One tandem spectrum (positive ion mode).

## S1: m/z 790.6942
790.6940 100 C49H92NO6+ (precursor)
517.4271 32
493.4264 30 C31H57O4+
575.5059 27
495.4428 26
573.4902 24
545.4594 20
491.4104 16 C31H55O4+
519.4423 15 C33H59O4+
773.6677 13 C49H89O6+ loss of NH3
601.5212 11
547.4752 10
521.4581 7 C33H61O4+
603.5353 4 C39H71O4+ loss of C10H21NO2
755.6539 4 C49H87O5+ loss of H2O + NH3
261.2213 3 C18H29O+
549.4915 3
788.1719 2
313.2758 2
577.5184 1 C37H69O4+
263.2371 1 C18H31O+
467.4128 1
337.2738 1
Interpretation: [M+NH4]+ of TG 46:3, C49H88O6 (rule-based lipid annotation). Only the total of carbons and double bonds is known. RT = 9.7 min

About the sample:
Study design: Serum from people with fatty liver disease (NAFLD/NASH) was collected at baseline and after 1 and 12 months of subcutaneous leptin treatment. The study asks how the serum metabolome changes during leptin administration.
Method: positive mode QTOF
Run type: pooled QC
Study: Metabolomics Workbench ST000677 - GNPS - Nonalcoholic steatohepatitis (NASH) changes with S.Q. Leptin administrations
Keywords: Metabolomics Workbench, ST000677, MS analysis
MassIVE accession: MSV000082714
